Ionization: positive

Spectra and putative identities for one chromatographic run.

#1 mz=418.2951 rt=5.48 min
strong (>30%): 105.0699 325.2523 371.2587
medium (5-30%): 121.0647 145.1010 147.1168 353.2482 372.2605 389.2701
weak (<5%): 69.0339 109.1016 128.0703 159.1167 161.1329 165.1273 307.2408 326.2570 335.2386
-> Ion formula C25H40NO4+; adduct and structure open. (p = 0.97).
Peaks: 105.0699 C8H9+; 121.0647 C8H9O+; 145.1010 C11H13+; 147.1168 C11H15+; 161.1329 C12H17+; 325.2523 C23H33O+; 353.2482 C24H33O2+; 371.2587 C24H35O3+; 389.2701 C24H37O4+

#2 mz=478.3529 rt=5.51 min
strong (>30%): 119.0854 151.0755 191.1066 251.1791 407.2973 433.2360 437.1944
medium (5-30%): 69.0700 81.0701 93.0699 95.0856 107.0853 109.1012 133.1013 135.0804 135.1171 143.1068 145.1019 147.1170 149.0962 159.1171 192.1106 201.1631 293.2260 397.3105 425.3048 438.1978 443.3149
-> C28H48NO5+; most likely C28H44O5 as [M+NH4]+. No structure assigned. Likely class: Prenol lipids. (p = 0.96).
Peaks: 69.0700 C5H9+; 81.0701 C6H9+; 93.0699 C7H9+; 95.0856 C7H11+; 107.0853 C8H11+; 109.1012 C8H13+; 119.0854 C9H11+; 133.1013 C10H13+; 135.0804 C9H11O+; 135.1171 C10H15+; 143.1068 C8H15O2+; 145.1019 C11H13+; 147.1170 C11H15+; 149.0962 C10H13O+; 151.0755 C9H11O2+; 159.1171 C12H15+; 191.1066 C12H15O2+; 201.1631 C15H21+; 251.1791 C19H23+; 397.3105 C27H41O2+; 425.3048 C28H41O3+; 443.3149 C28H43O4+

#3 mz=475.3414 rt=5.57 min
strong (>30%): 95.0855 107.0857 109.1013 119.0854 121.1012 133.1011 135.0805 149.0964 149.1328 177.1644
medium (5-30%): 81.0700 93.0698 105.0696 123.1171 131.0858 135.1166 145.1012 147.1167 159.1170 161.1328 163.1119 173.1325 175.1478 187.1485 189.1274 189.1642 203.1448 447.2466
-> C29H47O5+; most likely C29H46O5 as [M+H]+. No structure assigned. (p = 0.79).
Peaks: 81.0700 C6H9+; 93.0698 C7H9+; 95.0855 C7H11+; 105.0696 C8H9+; 107.0857 C8H11+; 109.1013 C8H13+; 119.0854 C9H11+; 121.1012 C9H13+; 123.1171 C9H15+; 131.0858 C10H11+; 133.1011 C10H13+; 135.0805 C9H11O+; 135.1166 C10H15+; 145.1012 C11H13+; 147.1167 C11H15+; 149.0964 C10H13O+; 149.1328 C11H17+; 159.1170 C12H15+; 161.1328 C12H17+; 163.1119 C11H15O+; 173.1325 C13H17+; 175.1478 C13H19+; 177.1644 C13H21+; 187.1485 C14H19+; 189.1274 C13H17O+; 189.1642 C14H21+

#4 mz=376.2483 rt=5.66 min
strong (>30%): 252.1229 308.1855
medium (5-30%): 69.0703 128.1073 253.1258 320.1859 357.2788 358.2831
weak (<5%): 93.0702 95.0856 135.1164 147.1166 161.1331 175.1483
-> Ion formula C22H34NO4+; adduct and structure open. (p = 0.97).
Peaks: 69.0703 C5H9+; 95.0856 C7H11+; 128.1073 C7H14NO+; 252.1229 C13H18NO4+; 308.1855 C17H26NO4+; 320.1859 C18H26NO4+

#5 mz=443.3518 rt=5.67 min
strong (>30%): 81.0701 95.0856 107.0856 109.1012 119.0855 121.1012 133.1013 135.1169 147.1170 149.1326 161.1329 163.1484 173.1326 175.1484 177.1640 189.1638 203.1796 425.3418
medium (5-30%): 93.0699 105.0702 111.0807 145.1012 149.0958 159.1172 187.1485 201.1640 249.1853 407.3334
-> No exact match. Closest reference: 22-Hydoxy-2-hopen-1-one, CC(C)(O)C1CCC2(C)C1CCC1(C)C2CCC2C3(C)C(=O)C=CC(C)(C)C3CCC21C ([M+H]+ 441.3727), shifted by +1.9793 (+O -CH2). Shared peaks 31, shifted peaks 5. That gives C29H46O3 ([M+H]+). The formula is firmer than the structure.
Peaks: 81.0701 C6H9+; 93.0699 C7H9+; 95.0856 C7H11+; 105.0702 C8H9+; 107.0856 C8H11+; 109.1012 C8H13+; 111.0807 C7H11O+; 119.0855 C9H11+; 121.1012 C9H13+; 133.1013 C10H13+; 135.1169 C10H15+; 145.1012 C11H13+; 147.1170 C11H15+; 149.0958 C10H13O+; 149.1326 C11H17+; 159.1172 C12H15+; 161.1329 C12H17+; 163.1484 C12H19+; 173.1326 C13H17+; 175.1484 C13H19+; 177.1640 C13H21+; 187.1485 C14H19+; 189.1638 C14H21+; 201.1640 C15H21+; 203.1796 C15H23+; 407.3334 C29H43O+; 425.3418 C29H45O2+

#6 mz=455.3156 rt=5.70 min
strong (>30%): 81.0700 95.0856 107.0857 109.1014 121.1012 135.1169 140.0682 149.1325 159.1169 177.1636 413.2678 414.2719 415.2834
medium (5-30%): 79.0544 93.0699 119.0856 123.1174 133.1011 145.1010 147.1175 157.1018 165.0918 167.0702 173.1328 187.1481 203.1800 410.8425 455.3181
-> Ion formula C29H43O4+; adduct and structure open. (p = 0.97).
Peaks: 79.0544 C6H7+; 81.0700 C6H9+; 93.0699 C7H9+; 95.0856 C7H11+; 107.0857 C8H11+; 109.1014 C8H13+; 119.0856 C9H11+; 121.1012 C9H13+; 123.1174 C9H15+; 133.1011 C10H13+; 135.1169 C10H15+; 145.1010 C11H13+; 147.1175 C11H15+; 149.1325 C11H17+; 157.1018 C12H13+; 159.1169 C12H15+; 165.0918 C10H13O2+; 167.0702 C9H11O3+; 173.1328 C13H17+; 177.1636 C13H21+; 187.1481 C14H19+; 203.1800 C15H23+; 413.2678 C26H37O4+; 415.2834 C26H39O4+; 455.3181 C29H43O4+ (precursor)
Chance of each structure for C29H42O4 [M+H]+: Antcin A, C=C(CCC(C)C1CCC2C3=C(C(=O)CC21C)C1(C)CCC(=O)C(C)C1CC3)C(C)C(=O)O: 0.06; CC12CCC3(C)CCC4C(=CC(=O)C5C4(C)CCC4C(C)(C)C(O)CCC45C)C3(C1)OC2=O: 0.04; none of these: 0.90

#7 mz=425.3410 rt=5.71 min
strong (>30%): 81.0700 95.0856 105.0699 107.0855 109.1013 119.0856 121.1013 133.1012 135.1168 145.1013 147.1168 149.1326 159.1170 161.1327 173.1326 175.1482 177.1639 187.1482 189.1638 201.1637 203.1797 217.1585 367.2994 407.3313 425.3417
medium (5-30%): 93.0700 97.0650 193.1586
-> Ion formula C29H45O2+; adduct and structure open. (p = 1.00).
Peaks: 81.0700 C6H9+; 93.0700 C7H9+; 95.0856 C7H11+; 97.0650 C6H9O+; 105.0699 C8H9+; 107.0855 C8H11+; 109.1013 C8H13+; 119.0856 C9H11+; 121.1013 C9H13+; 133.1012 C10H13+; 135.1168 C10H15+; 145.1013 C11H13+; 147.1168 C11H15+; 149.1326 C11H17+; 159.1170 C12H15+; 161.1327 C12H17+; 173.1326 C13H17+; 175.1482 C13H19+; 177.1639 C13H21+; 187.1482 C14H19+; 189.1638 C14H21+; 193.1586 C13H21O+; 201.1637 C15H21+; 203.1797 C15H23+; 217.1585 C15H21O+; 367.2994 C26H39O+; 407.3313 C29H43O+; 425.3417 C29H45O2+ (precursor)

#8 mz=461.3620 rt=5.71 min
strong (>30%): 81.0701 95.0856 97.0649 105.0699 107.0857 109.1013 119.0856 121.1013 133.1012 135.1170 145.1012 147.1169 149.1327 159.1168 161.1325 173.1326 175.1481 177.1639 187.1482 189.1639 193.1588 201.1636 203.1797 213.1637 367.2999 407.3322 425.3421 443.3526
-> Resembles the [M+H-H2O]+ spectrum of Panaxatriol (CC1(C)CCCC(C)(C2CCC3(C)C2C(O)CC2C4(C)CCC(O)C(C)(C)C4C(O)CC23C)O1, m/z 459.3833); the precursor differs by +O -CH2. 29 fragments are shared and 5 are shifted. That gives C29H49O4+. The scaffold is a hypothesis.
Peaks: 81.0701 C6H9+; 95.0856 C7H11+; 97.0649 C6H9O+; 105.0699 C8H9+; 107.0857 C8H11+; 109.1013 C8H13+; 119.0856 C9H11+; 121.1013 C9H13+; 133.1012 C10H13+; 135.1170 C10H15+; 145.1012 C11H13+; 147.1169 C11H15+; 149.1327 C11H17+; 159.1168 C12H15+; 161.1325 C12H17+; 173.1326 C13H17+; 175.1481 C13H19+; 177.1639 C13H21+; 187.1482 C14H19+; 189.1639 C14H21+; 201.1636 C15H21+; 203.1797 C15H23+; 407.3322 C29H43O+; 425.3421 C29H45O2+; 443.3526 C29H47O3+

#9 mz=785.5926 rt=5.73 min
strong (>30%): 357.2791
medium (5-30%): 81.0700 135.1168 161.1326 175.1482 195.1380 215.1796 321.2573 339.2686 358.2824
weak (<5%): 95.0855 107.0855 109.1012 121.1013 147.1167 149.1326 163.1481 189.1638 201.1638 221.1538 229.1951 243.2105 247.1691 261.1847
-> Ion formula C48H81O8+; adduct and structure open. Likely class: Steroids and steroid derivatives. (p = 1.00).
Peaks: 81.0700 C6H9+; 121.1013 C9H13+; 135.1168 C10H15+; 147.1167 C11H15+; 149.1326 C11H17+; 161.1326 C12H17+; 175.1482 C13H19+; 195.1380 C12H19O2+; 215.1796 C16H23+; 221.1538 C14H21O2+; 247.1691 C16H23O2+; 321.2573 C24H33+; 339.2686 C24H35O+; 357.2791 C24H37O2+
Chance of each structure for C24H40O4 [2M+H]+: Deoxycholic acid, CC(CCC(=O)O)C1CCC2C3CCC4CC(O)CCC4(C)C3CC(O)C12C: 0.30; ChenoDeoxyCholic acid, CC(CCC(=O)O)C1CCC2C3C(O)CC4CC(O)CCC4(C)C3CCC12C: 0.13; Hyodeoxycholic acid, CC(CCC(=O)O)C1CCC2C3CC(O)C4CC(O)CCC4(C)C3CCC12C: 0.05; CC(CCC(=O)O)C1CCC2C3CCC4CC(O)CCC4(C)C3C(O)CC12C: 0.04; 1beta,3alpha-Dihydroxy-5beta-cholan-24-oic Acid, CC(CCC(=O)O)C1CCC2C3CCC4CC(O)CC(O)C4(C)C3CCC12C: 0.03; none of these: 0.45

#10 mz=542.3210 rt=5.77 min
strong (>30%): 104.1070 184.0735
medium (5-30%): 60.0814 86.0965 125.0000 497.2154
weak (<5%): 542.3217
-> [M+H]+ of LPC 20:5, C28H48NO7P (rule-based lipid annotation).
Peaks: 60.0814 C3H10N+; 86.0965 C5H12N+; 104.1070 C5H14NO+; 125.0000 C2H6O4P+; 184.0735 C5H15NO4P+; 542.3217 C28H49NO7P+ (precursor)

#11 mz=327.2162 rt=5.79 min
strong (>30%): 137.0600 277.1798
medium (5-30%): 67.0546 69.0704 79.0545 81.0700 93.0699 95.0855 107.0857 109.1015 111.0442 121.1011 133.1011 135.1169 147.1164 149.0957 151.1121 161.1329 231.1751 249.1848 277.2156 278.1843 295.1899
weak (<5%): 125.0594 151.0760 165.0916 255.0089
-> C18H31O5+; most likely C18H30O5 as [M+H]+. No structure assigned. (p = 0.94).
Peaks: 67.0546 C5H7+; 69.0704 C5H9+; 79.0545 C6H7+; 81.0700 C6H9+; 93.0699 C7H9+; 95.0855 C7H11+; 107.0857 C8H11+; 109.1015 C8H13+; 111.0442 C6H7O2+; 121.1011 C9H13+; 125.0594 C7H9O2+; 133.1011 C10H13+; 135.1169 C10H15+; 137.0600 C8H9O2+; 147.1164 C11H15+; 149.0957 C10H13O+; 151.0760 C9H11O2+; 151.1121 C10H15O+; 161.1329 C12H17+; 165.0916 C10H13O2+; 231.1751 C16H23O+; 249.1848 C16H25O2+; 277.1798 C17H25O3+; 295.1899 C17H27O4+
Chance of each structure for C18H30O5 [M+H]+: 11-(2-methoxy-3,4-dimethyl-5-oxofuran-2-yl)undecanoic acid, COC1(CCCCCCCCCCC(=O)O)OC(=O)C(C)=C1C: 0.41; COC(=O)CCCCCCCCCCC1(O)OC(=O)C(C)=C1C: 0.11; none of these: 0.48

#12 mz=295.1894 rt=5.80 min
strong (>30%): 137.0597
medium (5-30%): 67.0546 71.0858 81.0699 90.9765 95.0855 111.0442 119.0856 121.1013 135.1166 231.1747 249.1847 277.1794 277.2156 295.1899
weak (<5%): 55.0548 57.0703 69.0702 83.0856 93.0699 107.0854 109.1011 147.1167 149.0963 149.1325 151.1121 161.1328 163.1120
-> Ion formula C17H27O4+; adduct and structure open. (p = 0.99) Co-elutes with 11, which gives this ion as a fragment: possibly formed in the source.
Peaks: 67.0546 C5H7+; 71.0858 C5H11+; 81.0699 C6H9+; 83.0856 C6H11+; 93.0699 C7H9+; 95.0855 C7H11+; 107.0854 C8H11+; 109.1011 C8H13+; 111.0442 C6H7O2+; 119.0856 C9H11+; 121.1013 C9H13+; 135.1166 C10H15+; 137.0597 C8H9O2+; 147.1167 C11H15+; 149.0963 C10H13O+; 161.1328 C12H17+; 231.1747 C16H23O+; 249.1847 C16H25O2+; 277.1794 C17H25O3+; 295.1899 C17H27O4+ (precursor)

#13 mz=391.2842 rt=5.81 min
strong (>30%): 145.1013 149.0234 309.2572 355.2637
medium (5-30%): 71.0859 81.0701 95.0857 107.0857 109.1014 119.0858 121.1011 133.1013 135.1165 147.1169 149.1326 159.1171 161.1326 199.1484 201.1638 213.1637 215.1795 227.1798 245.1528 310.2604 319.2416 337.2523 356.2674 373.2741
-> [M+H]+ of 12-Ketolithocholic acid (C24H38O4); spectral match. C1CC2C3CCC4CC(O)CCC4(C)C3CC(=O)C2(C)C1C(C)CCC(=O)O. Belongs to Lipids and lipid-like molecules / Steroids and steroid derivatives.
Peaks: 81.0701 C6H9+; 95.0857 C7H11+; 107.0857 C8H11+; 109.1014 C8H13+; 119.0858 C9H11+; 121.1011 C9H13+; 133.1013 C10H13+; 135.1165 C10H15+; 145.1013 C11H13+; 147.1169 C11H15+; 149.1326 C11H17+; 159.1171 C12H15+; 161.1326 C12H17+; 199.1484 C15H19+; 201.1638 C15H21+; 213.1637 C16H21+; 215.1795 C16H23+; 227.1798 C17H23+; 245.1528 C16H21O2+; 309.2572 C23H33+; 319.2416 C24H31+; 337.2523 C24H33O+; 355.2637 C24H35O2+; 373.2741 C24H37O3+

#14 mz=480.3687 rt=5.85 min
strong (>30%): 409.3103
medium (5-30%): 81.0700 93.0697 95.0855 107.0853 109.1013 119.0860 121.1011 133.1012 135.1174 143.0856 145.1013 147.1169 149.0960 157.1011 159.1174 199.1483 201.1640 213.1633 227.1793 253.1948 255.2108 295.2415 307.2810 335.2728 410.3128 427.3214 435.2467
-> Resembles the [M+NH4]+ spectrum of trihydroxycholestanoic acid (CC(CCCC(C)C1CCC2C3C(O)CC4CC(O)CCC4(C)C3CC(O)C12C)C(=O)O, m/z 468.3684); the precursor differs by +C. 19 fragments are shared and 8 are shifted. That gives C28H46O5 ([M+NH4]+). The scaffold is a hypothesis.
Peaks: 81.0700 C6H9+; 93.0697 C7H9+; 95.0855 C7H11+; 107.0853 C8H11+; 109.1013 C8H13+; 119.0860 C9H11+; 121.1011 C9H13+; 133.1012 C10H13+; 135.1174 C10H15+; 143.0856 C11H11+; 145.1013 C11H13+; 147.1169 C11H15+; 157.1011 C12H13+; 159.1174 C12H15+; 199.1483 C15H19+; 201.1640 C15H21+; 213.1633 C16H21+; 227.1793 C17H23+; 253.1948 C19H25+; 255.2108 C19H27+; 409.3103 C28H41O2+; 427.3214 C28H43O3+

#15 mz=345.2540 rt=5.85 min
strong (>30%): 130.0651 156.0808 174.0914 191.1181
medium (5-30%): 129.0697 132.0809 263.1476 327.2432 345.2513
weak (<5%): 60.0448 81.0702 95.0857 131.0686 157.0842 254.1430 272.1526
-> C21H33N2O2+; most likely C21H32N2O2 as [M+H]+. No structure assigned. Likely class: Indoles and derivatives. (p = 0.98).
Peaks: 95.0857 C7H11+; 129.0697 C10H9+; 130.0651 C9H8N+; 132.0809 C9H10N+; 156.0808 C11H10N+; 174.0914 C11H12NO+; 191.1181 C11H15N2O+; 327.2432 C21H31N2O+; 345.2513 C21H33N2O2+ (precursor)
Chance of each structure for C21H32N2O2 [M+H]+: CCCCCCCCCC(=O)NC(CO)Cc1c[nH]c2ccccc12 (in silico): 0.21; none of these: 0.79

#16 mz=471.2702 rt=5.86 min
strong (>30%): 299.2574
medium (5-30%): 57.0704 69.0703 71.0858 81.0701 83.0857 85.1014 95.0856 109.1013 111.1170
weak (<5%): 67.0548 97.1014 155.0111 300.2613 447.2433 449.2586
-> [M+H]+ of LPG 15:0, C21H43O9P. (p = 0.92).
Peaks: 57.0704 C4H9+; 69.0703 C5H9+; 71.0858 C5H11+; 81.0701 C6H9+; 83.0857 C6H11+; 85.1014 C6H13+; 95.0856 C7H11+; 109.1013 C8H13+; 111.1170 C8H15+; 299.2574 C18H35O3+

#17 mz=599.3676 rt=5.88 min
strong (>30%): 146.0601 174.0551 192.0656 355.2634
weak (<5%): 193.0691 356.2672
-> C34H51N2O7+; most likely C34H47NO7 as [M+NH4]+. No structure assigned. Likely class: Steroids and steroid derivatives. (p = 0.98).
Peaks: 146.0601 C9H8NO+; 174.0551 C10H8NO2+; 192.0656 C10H10NO3+; 355.2634 C24H35O2+
Chance of each structure for C34H47NO7 [M+NH4]+: CC(CCC(=O)O)C1CCC2C3C(O)CC4CC(OC(=O)CC5C(=O)Nc6ccccc65)CCC4(C)C3CC(O)C12C (in silico): 0.15; none of these: 0.85

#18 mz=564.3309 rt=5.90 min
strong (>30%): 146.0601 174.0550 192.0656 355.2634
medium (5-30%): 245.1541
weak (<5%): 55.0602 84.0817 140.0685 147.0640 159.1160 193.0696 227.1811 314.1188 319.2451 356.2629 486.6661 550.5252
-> C34H46NO6+; most likely C34H45NO6 as [M+H]+. No structure assigned. Likely class: Steroids and steroid derivatives. (p = 0.93).
Peaks: 146.0601 C9H8NO+; 174.0550 C10H8NO2+; 192.0656 C10H10NO3+; 245.1541 C16H21O2+; 355.2634 C24H35O2+
Chance of each structure for C34H45NO6 [M+H]+: CC(CCC(=O)O)C1CCC2C3C(=O)CC4CC(OC(=O)CC5C(=O)Nc6ccccc65)CCC4(C)C3CCC12C (in silico): 0.14; CC(CCC(=O)O)C1CCC2C3CCC4CC(OC(=O)CC5C(=O)Nc6ccccc65)CCC4(C)C3CC(=O)C12C (in silico): 0.05; none of these: 0.81

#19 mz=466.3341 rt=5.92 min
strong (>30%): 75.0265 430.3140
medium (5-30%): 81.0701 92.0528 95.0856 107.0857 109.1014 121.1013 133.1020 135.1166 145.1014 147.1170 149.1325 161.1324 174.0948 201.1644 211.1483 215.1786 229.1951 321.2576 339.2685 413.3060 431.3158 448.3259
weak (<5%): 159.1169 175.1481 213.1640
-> C27H48NO3S+; most likely C27H47NO3S as [M+H]+. No structure assigned. Likely class: Steroids and steroid derivatives. (p = 0.98).
Peaks: 75.0265 C3H7S+; 81.0701 C6H9+; 92.0528 C3H10NS+; 95.0856 C7H11+; 107.0857 C8H11+; 109.1014 C8H13+; 121.1013 C9H13+; 133.1020 C10H13+; 135.1166 C10H15+; 145.1014 C11H13+; 147.1170 C11H15+; 149.1325 C11H17+; 161.1324 C12H17+; 174.0948 C8H16NOS+; 201.1644 C15H21+; 211.1483 C16H19+; 215.1786 C16H23+; 229.1951 C17H25+; 321.2576 C24H33+; 339.2685 C24H35O+; 430.3140 C27H44NOS+; 448.3259 C27H46NO2S+
Chance of each structure for C27H47NO3S [M+H]+: CSCCNC(=O)CCC(C)C1CCC2C3CCC4CC(O)CCC4(C)C3CC(O)C12C: 0.43; CSCCNC(=O)CCC(C)C1CCC2C3C(O)CC4CC(O)CCC4(C)C3CCC12C: 0.19; none of these: 0.38

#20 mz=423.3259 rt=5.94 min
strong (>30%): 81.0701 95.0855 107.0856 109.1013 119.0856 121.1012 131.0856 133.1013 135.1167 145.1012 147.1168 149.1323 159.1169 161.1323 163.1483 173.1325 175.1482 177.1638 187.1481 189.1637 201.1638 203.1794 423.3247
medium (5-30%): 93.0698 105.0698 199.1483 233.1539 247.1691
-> Level 3: related to the [M+H-H2O]+ ion of 3-Hydroxy-11-ursen-28,13-olide, CC1CCC23CCC4(C)C5(C)CCC6C(C)(C)C(O)CCC6(C)C5C=CC4(OC2=O)C3C1C, with -CH2 (-14.0157 Da). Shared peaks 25, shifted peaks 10. That gives C29H43O2+. The formula is firmer than the structure.
Peaks: 81.0701 C6H9+; 93.0698 C7H9+; 95.0855 C7H11+; 105.0698 C8H9+; 107.0856 C8H11+; 109.1013 C8H13+; 119.0856 C9H11+; 121.1012 C9H13+; 131.0856 C10H11+; 133.1013 C10H13+; 135.1167 C10H15+; 145.1012 C11H13+; 147.1168 C11H15+; 149.1323 C11H17+; 159.1169 C12H15+; 161.1323 C12H17+; 163.1483 C12H19+; 173.1325 C13H17+; 175.1482 C13H19+; 177.1638 C13H21+; 187.1481 C14H19+; 189.1637 C14H21+; 199.1483 C15H19+; 201.1638 C15H21+; 203.1794 C15H23+; 233.1539 C15H21O2+; 247.1691 C16H23O2+; 423.3247 C29H43O2+ (precursor)
